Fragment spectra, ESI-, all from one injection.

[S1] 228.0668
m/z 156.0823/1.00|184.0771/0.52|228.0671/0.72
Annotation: C13H10NO3-; most likely C13H11NO3 as [M-H]-. No structure assigned.
Fragment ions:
  156.0823 C11H10N- (C2O3 lost)
  184.0771 C12H10NO- (CO2 lost)
  228.0671 precursor

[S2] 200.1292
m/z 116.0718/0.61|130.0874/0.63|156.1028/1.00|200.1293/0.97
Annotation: C10H18NO3-; most likely C10H19NO3 as [M-H]-. No structure assigned.
Fragment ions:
  116.0718 C5H10NO2- (C5H8O lost)
  130.0874 C6H12NO2- (C4H6O lost)
  156.1028 C8H14NO2- (C2H4O lost)
  200.1293 precursor

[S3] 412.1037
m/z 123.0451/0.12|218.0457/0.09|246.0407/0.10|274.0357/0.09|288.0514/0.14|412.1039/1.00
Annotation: Ion formula C21H18NO8-; adduct and structure open.
Fragment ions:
  123.0451 C7H7O2-
  218.0457 C11H8NO4-
  246.0407 C12H8NO5-
  274.0357 C13H8NO6-
  288.0514 C14H10NO6-
  412.1039 precursor

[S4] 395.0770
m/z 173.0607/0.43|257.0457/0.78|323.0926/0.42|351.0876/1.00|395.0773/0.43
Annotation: C21H15O8-; most likely C21H16O8 as [M-H]-. No structure assigned.
Structure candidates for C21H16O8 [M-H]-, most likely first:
  CC1=CC(=O)C2(O)C(=O)C3=C(O)C(=O)C4=C(Oc5c(O)cc(C)cc5O4)C3(C)C12 0.10
  CC1=CC(=O)C2(O)C(=O)C3=C(O)C(=O)C4=C(Oc5cc(C)cc(O)c5O4)C3(C)C12 0.07
  not listed 0.83
Fragment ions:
  173.0607 C11H9O2-
  257.0457 C14H9O5-
  323.0926 C19H15O5- (C2O3 lost)
  351.0876 C20H15O6- (CO2 lost)
  395.0773 precursor

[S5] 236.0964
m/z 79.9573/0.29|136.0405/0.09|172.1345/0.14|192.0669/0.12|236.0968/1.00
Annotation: C9H18NO4S-; most likely C9H19NO4S as [M-H]-. No structure assigned.
Structure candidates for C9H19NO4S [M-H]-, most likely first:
  (dibutylamino)-oxomethanesulfonic acid, CCCCN(CCCC)C(=O)S(=O)(=O)O 0.10
  not listed 0.90
Fragment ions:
  136.0405 C7H6NO2-
  172.1345 C9H18NO2- (O2S lost)
  236.0968 precursor

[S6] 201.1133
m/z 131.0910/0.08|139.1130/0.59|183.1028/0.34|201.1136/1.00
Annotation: C10H17O4-; most likely C10H18O4 as [M-H]-. No structure assigned.
Structure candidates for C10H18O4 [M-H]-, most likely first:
  Sebacic acid, O=C(O)CCCCCCCCC(=O)O 0.22
  9-hydroxy-10-oxodecanoic acid, O=CC(O)CCCCCCCC(=O)O 0.03
  not listed 0.75
Fragment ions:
  139.1130 C9H15O- (CH2O3 lost)
  183.1028 C10H15O3- (H2O lost)
  201.1136 precursor

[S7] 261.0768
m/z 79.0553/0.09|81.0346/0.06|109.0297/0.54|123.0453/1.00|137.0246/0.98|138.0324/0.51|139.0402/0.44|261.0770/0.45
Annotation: C14H14O5, seen as [M-H]-. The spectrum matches violaceol-II, Cc1cc(O)c(Oc2cc(C)cc(O)c2O)c(O)c1 (MSI level 2). (Benzenoids / Benzene and substituted derivatives).
Fragment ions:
  79.0553 C6H7-
  81.0346 C5H5O-
  109.0297 C6H5O2-
  123.0453 C7H7O2-
  137.0246 C7H5O3-
  138.0324 C7H6O3-•
  139.0402 C7H7O3-
  261.0770 precursor

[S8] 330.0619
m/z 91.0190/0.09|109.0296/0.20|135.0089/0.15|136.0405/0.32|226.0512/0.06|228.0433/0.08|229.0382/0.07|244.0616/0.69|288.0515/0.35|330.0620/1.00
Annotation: C16H12NO7-; most likely C16H13NO7 as [M-H]-. No structure assigned.
Fragment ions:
  109.0296 C6H5O2-
  136.0405 C7H6NO2-
  226.0512 C13H8NO3-
  228.0433 C13H8O4-•
  244.0616 C13H10NO4- (C3H2O3 lost)
  288.0515 C14H10NO6- (C2H2O lost)
  330.0620 precursor

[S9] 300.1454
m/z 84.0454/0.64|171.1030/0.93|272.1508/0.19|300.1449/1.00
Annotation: Ion formula C14H22NO6-; adduct and structure open.
Fragment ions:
  84.0454 C4H6NO-
  171.1030 C9H15O3-
  272.1508 C13H22NO5- (CO lost)
  300.1449 precursor

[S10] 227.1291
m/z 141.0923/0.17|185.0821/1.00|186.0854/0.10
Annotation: C12H19O4-; most likely C12H20O4 as [M-H]-. No structure assigned.
Fragment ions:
  141.0923 C8H13O2- (C4H6O2 lost)
  185.0821 C9H13O4- (C3H6 lost)

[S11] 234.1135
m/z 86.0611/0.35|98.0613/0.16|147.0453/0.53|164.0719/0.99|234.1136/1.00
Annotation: Ion formula C13H16NO3-; adduct and structure open.
Fragment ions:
  86.0611 C4H8NO-
  98.0613 C5H8NO-
  147.0453 C9H7O2- (C4H9NO lost)
  164.0719 C9H10NO2- (C4H6O lost)
  234.1136 precursor

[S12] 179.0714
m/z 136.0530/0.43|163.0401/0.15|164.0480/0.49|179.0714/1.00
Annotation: C10H11O3-; most likely C10H12O3 as [M-H]-. No structure assigned.
Fragment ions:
  136.0530 C8H8O2-•
  163.0401 C9H7O3- (CH4 lost)
  164.0480 C9H8O3-•
  179.0714 precursor

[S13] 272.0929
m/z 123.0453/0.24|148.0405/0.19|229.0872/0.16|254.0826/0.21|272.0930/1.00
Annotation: Ion formula C15H14NO4-; adduct and structure open.
Fragment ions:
  123.0453 C7H7O2-
  148.0405 C8H6NO2-
  229.0872 C14H13O3- (HNCO lost)
  254.0826 C15H12NO3- (H2O lost)
  272.0930 precursor

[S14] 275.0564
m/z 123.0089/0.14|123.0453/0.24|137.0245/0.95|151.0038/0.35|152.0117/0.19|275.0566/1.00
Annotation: Ion formula C14H11O6-; adduct and structure open.
Fragment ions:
  123.0453 C7H7O2-
  137.0245 C7H5O3-
  152.0117 C7H4O4-•
  275.0566 precursor

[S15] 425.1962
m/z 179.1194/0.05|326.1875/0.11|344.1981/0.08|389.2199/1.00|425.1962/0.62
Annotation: C20H30ClN4O4-; most likely C20H30N4O4 as [M+Cl]-. No structure assigned.
Fragment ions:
  179.1194 C10H15N2O-
  326.1875 C19H24N3O2- (CH6ClNO2 lost)
  344.1981 C19H26N3O3- (CH4ClNO lost)
  389.2199 C20H29N4O4- (HCl lost)
  425.1962 precursor

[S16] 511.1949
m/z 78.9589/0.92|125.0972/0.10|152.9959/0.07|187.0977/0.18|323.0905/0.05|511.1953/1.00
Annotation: Ion formula C21H36O12P-; adduct and structure open. Likely class: Glycerophospholipids.
Fragment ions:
  78.9589 O3P-
  125.0972 C8H13O-
  152.9959 C3H6O5P-
  187.0977 C9H15O4-
  323.0905 C12H20O8P-
  511.1953 precursor

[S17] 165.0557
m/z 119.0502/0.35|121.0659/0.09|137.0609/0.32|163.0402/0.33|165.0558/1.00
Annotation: Ion formula C9H9O3-; adduct and structure open.
Fragment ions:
  119.0502 C8H7O- (CH2O2 lost)
  121.0659 C8H9O- (CO2 lost)
  137.0609 C8H9O2- (CO lost)
  165.0558 precursor

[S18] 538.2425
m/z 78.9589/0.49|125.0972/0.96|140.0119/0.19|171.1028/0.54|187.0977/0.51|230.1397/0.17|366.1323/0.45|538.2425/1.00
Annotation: Ion formula C23H41NO11P-; adduct and structure open. Likely class: Glycerophospholipids.
Fragment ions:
  78.9589 O3P-
  125.0972 C8H13O-
  140.0119 C2H7NO4P-
  171.1028 C9H15O3-
  187.0977 C9H15O4-
  230.1397 C11H20NO4-
  366.1323 C14H25NO8P-
  538.2425 precursor

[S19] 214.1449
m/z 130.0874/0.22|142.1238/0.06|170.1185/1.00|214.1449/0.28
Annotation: C11H20NO3-; most likely C11H21NO3 as [M-H]-. No structure assigned.
Fragment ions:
  130.0874 C6H12NO2- (C5H8O lost)
  142.1238 C8H16NO- (C3H4O2 lost)
  170.1185 C9H16NO2- (C2H4O lost)
  214.1449 precursor

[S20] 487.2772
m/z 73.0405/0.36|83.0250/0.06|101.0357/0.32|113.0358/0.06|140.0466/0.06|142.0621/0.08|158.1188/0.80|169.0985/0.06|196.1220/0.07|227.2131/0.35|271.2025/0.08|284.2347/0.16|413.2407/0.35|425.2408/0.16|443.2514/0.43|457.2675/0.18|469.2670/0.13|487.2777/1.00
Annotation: Ion formula C22H39N4O8-; adduct and structure open.
Fragment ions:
  73.0405 C2H5N2O-
  83.0250 C3H3N2O-
  101.0357 C3H5N2O2-
  113.0358 C4H5N2O2-
  140.0466 C5H6N3O2-
  142.0621 C5H8N3O2-
  158.1188 C8H16NO2-
  169.0985 C8H13N2O2-
  227.2131 C13H27N2O-
  271.2025 C14H27N2O3-
  284.2347 C15H30N3O2-
  413.2407 C19H33N4O6- (C3H6O2 lost)
  425.2408 C20H33N4O6- (C2H6O2 lost)
  443.2514 C20H35N4O7- (C2H4O lost)
  457.2675 C21H37N4O7- (CH2O lost)
  469.2670 C22H37N4O7- (H2O lost)
  487.2777 precursor

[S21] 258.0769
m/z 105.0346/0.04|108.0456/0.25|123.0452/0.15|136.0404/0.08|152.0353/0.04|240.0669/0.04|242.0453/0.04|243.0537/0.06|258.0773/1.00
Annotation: Ion formula C14H12NO4-; adduct and structure open. Likely class: Benzene and substituted derivatives.
Fragment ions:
  105.0346 C7H5O-
  108.0456 C6H6NO-
  123.0452 C7H7O2-
  136.0404 C7H6NO2-
  152.0353 C7H6NO3-
  240.0669 C14H10NO3- (H2O lost)
  242.0453 C13H8NO4- (CH4 lost)
  243.0537 C13H9NO4-•
  258.0773 precursor

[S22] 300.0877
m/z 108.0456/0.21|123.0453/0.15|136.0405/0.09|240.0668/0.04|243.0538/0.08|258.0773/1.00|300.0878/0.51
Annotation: Ion formula C16H14NO5-; adduct and structure open. Likely class: Benzene and substituted derivatives.
Fragment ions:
  108.0456 C6H6NO-
  123.0453 C7H7O2-
  136.0405 C7H6NO2-
  240.0668 C14H10NO3- (C2H4O2 lost)
  258.0773 C14H12NO4- (C2H2O lost)
  300.0878 precursor

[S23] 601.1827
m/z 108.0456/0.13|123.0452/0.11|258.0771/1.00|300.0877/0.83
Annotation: Ion formula C32H29N2O10-; adduct and structure open.
Fragment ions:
  108.0456 C6H6NO-
  123.0452 C7H7O2-
  258.0771 C14H12NO4-
  300.0877 C16H14NO5-

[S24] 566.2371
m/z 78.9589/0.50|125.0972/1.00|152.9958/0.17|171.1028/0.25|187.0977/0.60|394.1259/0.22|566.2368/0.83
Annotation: Best formula C24H42NO12P as [M-H]-; not identified further.
Fragment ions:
  78.9589 O3P-
  125.0972 C8H13O-
  152.9958 C3H6O5P-
  171.1028 C9H15O3-
  187.0977 C9H15O4-
  566.2368 precursor

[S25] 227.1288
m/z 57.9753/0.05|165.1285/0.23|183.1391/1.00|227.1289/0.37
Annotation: C12H19O4-; most likely C12H20O4 as [M-H]-. No structure assigned.
Fragment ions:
  165.1285 C11H17O- (CH2O3 lost)
  183.1391 C11H19O2- (CO2 lost)
  227.1289 precursor
